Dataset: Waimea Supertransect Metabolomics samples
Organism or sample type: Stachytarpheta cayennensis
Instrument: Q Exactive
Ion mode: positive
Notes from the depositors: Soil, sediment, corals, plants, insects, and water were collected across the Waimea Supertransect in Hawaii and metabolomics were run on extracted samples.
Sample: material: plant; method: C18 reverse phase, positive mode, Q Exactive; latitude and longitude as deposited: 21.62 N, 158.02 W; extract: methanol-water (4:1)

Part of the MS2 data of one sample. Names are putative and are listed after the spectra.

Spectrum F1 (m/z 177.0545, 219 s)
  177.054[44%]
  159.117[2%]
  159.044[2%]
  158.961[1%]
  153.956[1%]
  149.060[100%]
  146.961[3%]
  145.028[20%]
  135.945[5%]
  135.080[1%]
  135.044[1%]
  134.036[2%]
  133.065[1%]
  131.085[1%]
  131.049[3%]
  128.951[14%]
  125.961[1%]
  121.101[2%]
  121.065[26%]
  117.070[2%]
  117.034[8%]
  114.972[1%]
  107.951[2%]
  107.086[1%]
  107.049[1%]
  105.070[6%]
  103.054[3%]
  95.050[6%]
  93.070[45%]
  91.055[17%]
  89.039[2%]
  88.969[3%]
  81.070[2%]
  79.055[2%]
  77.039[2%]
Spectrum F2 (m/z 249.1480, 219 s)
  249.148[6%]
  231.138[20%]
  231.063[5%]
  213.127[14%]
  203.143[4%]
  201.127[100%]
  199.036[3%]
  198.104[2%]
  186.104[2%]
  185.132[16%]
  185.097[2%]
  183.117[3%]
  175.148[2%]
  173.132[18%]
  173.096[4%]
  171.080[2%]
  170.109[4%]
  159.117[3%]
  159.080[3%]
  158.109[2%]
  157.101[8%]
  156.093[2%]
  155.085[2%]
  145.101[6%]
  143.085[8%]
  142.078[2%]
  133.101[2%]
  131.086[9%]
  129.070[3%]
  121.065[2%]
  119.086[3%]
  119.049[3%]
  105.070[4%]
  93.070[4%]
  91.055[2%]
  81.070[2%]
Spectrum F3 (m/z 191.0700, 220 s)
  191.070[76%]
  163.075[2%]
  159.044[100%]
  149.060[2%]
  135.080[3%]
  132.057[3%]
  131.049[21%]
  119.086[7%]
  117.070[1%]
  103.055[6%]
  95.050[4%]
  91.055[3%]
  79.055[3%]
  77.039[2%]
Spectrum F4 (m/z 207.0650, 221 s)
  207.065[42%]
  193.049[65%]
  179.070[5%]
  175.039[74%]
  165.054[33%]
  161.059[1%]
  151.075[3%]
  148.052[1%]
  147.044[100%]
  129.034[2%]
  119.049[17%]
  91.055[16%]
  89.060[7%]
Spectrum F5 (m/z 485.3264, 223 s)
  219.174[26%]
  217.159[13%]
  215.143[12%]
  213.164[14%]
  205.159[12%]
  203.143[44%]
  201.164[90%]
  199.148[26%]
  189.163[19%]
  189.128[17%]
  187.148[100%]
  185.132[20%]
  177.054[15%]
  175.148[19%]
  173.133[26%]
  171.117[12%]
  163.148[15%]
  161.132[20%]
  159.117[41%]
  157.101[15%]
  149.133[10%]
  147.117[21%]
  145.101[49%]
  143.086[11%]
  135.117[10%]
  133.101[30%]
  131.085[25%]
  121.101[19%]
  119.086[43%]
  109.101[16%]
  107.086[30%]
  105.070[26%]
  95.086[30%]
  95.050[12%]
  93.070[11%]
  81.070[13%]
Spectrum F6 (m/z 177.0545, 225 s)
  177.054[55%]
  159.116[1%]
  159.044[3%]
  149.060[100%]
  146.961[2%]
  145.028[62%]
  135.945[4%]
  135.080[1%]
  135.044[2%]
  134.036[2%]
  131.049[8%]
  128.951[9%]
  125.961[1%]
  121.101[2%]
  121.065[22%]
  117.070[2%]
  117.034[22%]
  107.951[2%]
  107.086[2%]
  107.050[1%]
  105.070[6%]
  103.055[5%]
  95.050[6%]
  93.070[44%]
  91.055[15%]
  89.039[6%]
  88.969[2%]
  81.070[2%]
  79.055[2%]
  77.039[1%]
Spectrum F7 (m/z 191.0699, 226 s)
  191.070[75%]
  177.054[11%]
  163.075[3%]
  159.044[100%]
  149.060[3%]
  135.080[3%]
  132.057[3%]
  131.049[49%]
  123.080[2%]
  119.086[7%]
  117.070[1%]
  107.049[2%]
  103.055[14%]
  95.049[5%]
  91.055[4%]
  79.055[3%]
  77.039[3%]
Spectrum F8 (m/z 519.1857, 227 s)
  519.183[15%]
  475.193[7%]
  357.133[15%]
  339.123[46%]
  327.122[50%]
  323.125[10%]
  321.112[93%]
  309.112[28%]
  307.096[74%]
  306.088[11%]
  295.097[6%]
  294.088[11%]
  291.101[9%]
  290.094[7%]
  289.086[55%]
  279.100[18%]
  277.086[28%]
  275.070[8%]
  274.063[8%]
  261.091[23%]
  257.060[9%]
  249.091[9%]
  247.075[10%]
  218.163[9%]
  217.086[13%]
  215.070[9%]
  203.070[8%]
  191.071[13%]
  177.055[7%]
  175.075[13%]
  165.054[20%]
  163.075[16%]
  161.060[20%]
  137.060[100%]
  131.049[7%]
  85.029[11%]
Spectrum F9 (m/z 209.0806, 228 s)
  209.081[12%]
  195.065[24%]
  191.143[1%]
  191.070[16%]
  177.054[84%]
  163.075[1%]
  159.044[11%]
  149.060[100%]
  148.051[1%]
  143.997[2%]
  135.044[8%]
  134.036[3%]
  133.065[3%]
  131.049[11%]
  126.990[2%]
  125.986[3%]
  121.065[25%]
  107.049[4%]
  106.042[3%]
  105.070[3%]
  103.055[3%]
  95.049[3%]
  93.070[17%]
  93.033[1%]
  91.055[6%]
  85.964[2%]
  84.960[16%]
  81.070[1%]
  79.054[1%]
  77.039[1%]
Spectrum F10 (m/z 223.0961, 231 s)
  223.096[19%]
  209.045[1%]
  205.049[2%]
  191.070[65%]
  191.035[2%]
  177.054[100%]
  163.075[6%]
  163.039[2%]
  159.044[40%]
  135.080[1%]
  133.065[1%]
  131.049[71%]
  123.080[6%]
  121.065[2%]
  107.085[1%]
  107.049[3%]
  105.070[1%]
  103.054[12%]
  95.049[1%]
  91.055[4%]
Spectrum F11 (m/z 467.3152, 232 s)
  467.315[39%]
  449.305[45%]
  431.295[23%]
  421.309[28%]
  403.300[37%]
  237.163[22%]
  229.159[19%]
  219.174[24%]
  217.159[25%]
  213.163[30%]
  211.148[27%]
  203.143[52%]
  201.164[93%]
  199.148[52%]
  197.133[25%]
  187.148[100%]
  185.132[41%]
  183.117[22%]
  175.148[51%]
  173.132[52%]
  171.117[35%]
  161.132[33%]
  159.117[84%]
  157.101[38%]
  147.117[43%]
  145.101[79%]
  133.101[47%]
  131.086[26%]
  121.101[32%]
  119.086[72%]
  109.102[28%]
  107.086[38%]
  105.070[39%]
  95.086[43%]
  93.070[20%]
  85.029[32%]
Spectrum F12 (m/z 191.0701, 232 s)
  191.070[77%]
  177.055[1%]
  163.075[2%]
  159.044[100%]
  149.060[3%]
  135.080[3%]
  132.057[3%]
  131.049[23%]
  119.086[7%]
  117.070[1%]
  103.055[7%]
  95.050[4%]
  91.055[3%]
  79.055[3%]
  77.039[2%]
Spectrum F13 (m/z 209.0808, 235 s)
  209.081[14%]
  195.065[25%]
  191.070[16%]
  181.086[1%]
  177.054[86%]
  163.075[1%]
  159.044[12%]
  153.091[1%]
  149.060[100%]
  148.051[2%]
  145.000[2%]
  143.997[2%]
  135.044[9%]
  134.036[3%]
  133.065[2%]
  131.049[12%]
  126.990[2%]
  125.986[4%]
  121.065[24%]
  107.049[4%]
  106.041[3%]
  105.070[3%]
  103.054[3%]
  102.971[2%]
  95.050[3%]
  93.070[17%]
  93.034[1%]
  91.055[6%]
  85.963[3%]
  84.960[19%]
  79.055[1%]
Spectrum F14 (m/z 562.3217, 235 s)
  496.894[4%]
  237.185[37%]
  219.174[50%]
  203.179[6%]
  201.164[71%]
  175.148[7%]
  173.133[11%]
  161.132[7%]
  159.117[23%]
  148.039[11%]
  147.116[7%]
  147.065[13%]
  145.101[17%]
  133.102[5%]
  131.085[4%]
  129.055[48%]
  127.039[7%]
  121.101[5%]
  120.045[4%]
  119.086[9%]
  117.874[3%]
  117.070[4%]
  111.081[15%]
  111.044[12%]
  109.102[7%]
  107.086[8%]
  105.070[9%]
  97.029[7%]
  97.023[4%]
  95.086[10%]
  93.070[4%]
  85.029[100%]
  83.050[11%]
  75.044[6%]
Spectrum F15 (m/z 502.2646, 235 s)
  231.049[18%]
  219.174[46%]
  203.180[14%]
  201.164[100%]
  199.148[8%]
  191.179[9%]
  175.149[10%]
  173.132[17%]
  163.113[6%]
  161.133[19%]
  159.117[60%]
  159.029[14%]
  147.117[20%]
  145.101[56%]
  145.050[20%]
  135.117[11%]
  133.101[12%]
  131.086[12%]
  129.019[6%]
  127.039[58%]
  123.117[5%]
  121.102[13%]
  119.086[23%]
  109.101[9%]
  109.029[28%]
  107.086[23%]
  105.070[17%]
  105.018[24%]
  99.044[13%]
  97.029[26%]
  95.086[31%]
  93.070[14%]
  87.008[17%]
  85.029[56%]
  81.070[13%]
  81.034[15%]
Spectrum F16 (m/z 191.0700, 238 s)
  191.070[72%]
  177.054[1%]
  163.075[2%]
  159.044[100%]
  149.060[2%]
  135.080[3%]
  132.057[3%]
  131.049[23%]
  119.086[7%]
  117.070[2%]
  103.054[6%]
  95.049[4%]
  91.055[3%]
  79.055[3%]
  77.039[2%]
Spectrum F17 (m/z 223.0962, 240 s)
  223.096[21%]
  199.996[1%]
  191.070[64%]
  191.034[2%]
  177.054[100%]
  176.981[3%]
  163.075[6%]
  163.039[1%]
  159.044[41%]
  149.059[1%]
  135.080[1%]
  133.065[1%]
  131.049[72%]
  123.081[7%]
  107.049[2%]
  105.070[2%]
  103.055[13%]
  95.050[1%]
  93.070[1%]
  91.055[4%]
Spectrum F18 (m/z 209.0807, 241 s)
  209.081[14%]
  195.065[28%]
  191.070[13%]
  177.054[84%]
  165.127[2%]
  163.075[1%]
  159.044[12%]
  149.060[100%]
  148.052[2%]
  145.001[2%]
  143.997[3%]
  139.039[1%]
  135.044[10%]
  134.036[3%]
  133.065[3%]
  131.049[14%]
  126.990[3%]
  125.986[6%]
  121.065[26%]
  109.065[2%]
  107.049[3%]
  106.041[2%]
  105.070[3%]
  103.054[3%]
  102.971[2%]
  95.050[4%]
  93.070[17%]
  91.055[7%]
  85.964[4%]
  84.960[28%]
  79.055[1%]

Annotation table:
F1 (177.0545): Composition C10H9O3+; not identified further. Likely class: Benzofurans.
F2 (249.1480): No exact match. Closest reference: 4-hydroxy-6-(hydroxymethyl)-10-methyl-3-methylidene-3a,4,5,8,9,11a-hexahydrocyclodeca[b]furan-2-one, C=C1C(=O)OC2C=C(C)CCC=C(CO)CC(O)C12 ([M+H-H2O]+ 247.1329), shifted by +2.0157 (+H2). That gives C15H21O3+. The scaffold is a hypothesis.
F3 (191.0700): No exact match. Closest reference: Sinapyl alcohol, COc1cc(C=CCO)cc(OC)c1O ([M+H-H2O]+ 193.0859), shifted by -2.0157 (-H2). That gives C11H11O3+. The scaffold is a hypothesis.
F4 (207.0650): Composition C11H11O4+; not identified further.
F5 (485.3264): Ion C30H45O5+, likely [M+H]+ of C30H44O5; structure open.
F6 (177.0545): Level 3: related to the [M+H-H2O]+ ion of Caffeic acid, O=C(O)C=Cc1ccc(O)c(O)c1, with +CH2 (+14.0157 Da). That gives C10H9O3+. Likely change: one more CH2 (methylated form or homolog). The link is tentative. May be an in-source fragment of F5.
F7 (191.0699): Composition C11H11O3+; not identified further. Confidence 1.00.
F8 (519.1857): Composition C26H31O11+; not identified further.
F9 (209.0806): Composition C11H13O4+; not identified further.
F10 (223.0961): Composition C12H15O4+; not identified further. Confidence 1.00.
F11 (467.3152): Level 3: related to the [M+H]+ ion of Dysolenticin B, CC(C)=CC1C=C(C2CCC3(C)C4=CCC5C(C)(C)C(=O)CCC5(C)C4CCC23C)C(=O)O1, with +O (+15.9949 Da). That gives C30H42O4 ([M+H]+). The scaffold is a hypothesis.
F12 (191.0701): Composition C11H11O3+; not identified further.
F13 (209.0808): Composition C11H13O4+; not identified further. Confidence 1.00.
F14 (562.3217): Ion C27H48NO11+, likely [M+NH4]+ of C27H44O11; structure open.
F15 (502.2646): Ion C24H40NO10+, likely [M+NH4]+ of C24H36O10; structure open. Likely class: Prenol lipids. Confidence 0.99.
F16 (191.0700): Composition C11H11O3+; not identified further. Confidence 1.00.
F17 (223.0962): Composition C12H15O4+; not identified further. Confidence 1.00.
F18 (209.0807): Composition C11H13O4+; not identified further.
